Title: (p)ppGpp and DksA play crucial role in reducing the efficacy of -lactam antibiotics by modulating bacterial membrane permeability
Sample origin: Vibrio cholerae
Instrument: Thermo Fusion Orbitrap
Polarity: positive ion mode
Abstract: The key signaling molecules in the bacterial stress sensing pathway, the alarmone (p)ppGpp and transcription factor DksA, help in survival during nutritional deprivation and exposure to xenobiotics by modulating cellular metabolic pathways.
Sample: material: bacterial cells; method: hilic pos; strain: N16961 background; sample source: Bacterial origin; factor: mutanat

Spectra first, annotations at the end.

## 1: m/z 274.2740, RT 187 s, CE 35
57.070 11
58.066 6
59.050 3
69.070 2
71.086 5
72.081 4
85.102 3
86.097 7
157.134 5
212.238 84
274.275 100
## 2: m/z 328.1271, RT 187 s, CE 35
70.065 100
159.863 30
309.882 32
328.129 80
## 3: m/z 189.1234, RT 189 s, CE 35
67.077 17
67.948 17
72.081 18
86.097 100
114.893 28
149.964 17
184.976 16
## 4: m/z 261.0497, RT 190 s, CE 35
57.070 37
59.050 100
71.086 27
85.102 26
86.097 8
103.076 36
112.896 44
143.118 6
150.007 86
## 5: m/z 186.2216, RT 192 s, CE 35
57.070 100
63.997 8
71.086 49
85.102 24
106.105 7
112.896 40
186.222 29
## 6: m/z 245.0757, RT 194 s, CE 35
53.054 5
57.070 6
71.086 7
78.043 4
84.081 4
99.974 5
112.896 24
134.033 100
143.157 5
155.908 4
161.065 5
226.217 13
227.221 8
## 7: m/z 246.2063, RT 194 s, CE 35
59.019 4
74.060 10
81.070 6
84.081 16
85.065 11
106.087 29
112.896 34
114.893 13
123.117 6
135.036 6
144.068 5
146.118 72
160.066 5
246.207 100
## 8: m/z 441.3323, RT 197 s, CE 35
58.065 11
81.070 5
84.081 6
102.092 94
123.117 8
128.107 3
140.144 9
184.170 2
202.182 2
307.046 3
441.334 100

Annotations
1 (274.2740): Ion formula C16H36NO2+; adduct and structure open. Confidence 1.00.
Fragment ions: 57.070 = C4H9+ | 58.066 = C3H8N+ | 71.086 = C5H11+ | 72.081 = C4H10N+ | 85.102 = C6H13+ | 86.097 = C5H12N+ | 212.238 = C14H30N+ (C2H6O2 lost) | 274.275 = C16H36NO2+ (precursor)
2 (328.1271): C12H23KN3O5+; most likely C12H23N3O5 as [M+K]+. No structure assigned. This ion alone may not settle the call. Confidence 0.93.
Fragment ions: 70.065 = C4H8N+ | 328.129 = C12H23KN3O5+ (precursor)
3 (189.1234): Ion formula C8H17N2O3+; adduct and structure open. Class: Carboxylic acids and derivatives.
Fragment ions: 72.081 = C4H10N+ | 86.097 = C5H12N+
Chance of each structure for C8H16N2O3 [M+H]+: Gly-Ile, CCC(C)C(NC(=O)CN)C(=O)O 20% | not listed 80%
4 (261.0497): Ion formula C8H10KN6O2+; adduct and structure open. This ion alone may not settle the call.
Fragment ions: 57.070 = C4H9+ | 59.050 = C3H7O+ | 150.007 = C4H5KN3O+
5 (186.2216): Ion formula C12H28N+; adduct and structure open. Class: Organonitrogen compounds. Confidence 1.00.
Fragment ions: 57.070 = C4H9+ | 71.086 = C5H11+ | 85.102 = C6H13+ | 186.222 = C12H28N+ (precursor)
6 (245.0757): Ion formula C8H10N6NaO2+; adduct and structure open. This ion alone may not settle the call.
Fragment ions: 57.070 = C4H9+ | 134.033 = C4H5N3NaO+
7 (246.2063): C13H28NO3+; most likely C13H27NO3 as [M+H]+. No structure assigned. Confidence 0.95.
Fragment ions: 74.060 = C3H8NO+ | 81.070 = C6H9+ | 84.081 = C5H10N+ | 85.065 = C5H9O+ | 106.087 = C4H12NO2+ | 123.117 = C9H15+ | 146.118 = C7H16NO2+ | 246.207 = C13H28NO3+ (precursor)
Chance of each structure for C13H27NO3 [M+H]+: CC1(C)CC(O)CC(C)(C)N1CCOCCO (in silico) 17% | CC(C)(O)CON1C(C)(C)CC(O)CC1(C)C 9% | not listed 74%
8 (441.3323): Ion formula C24H45N2O5+; adduct and structure open. Class: Piperidines.
Fragment ions: 58.065 = C3H8N+ | 81.070 = C6H9+ | 84.081 = C5H10N+ | 102.092 = C5H12NO+ | 123.117 = C9H15+ | 140.144 = C9H18N+ | 441.334 = C24H45N2O5+ (precursor)
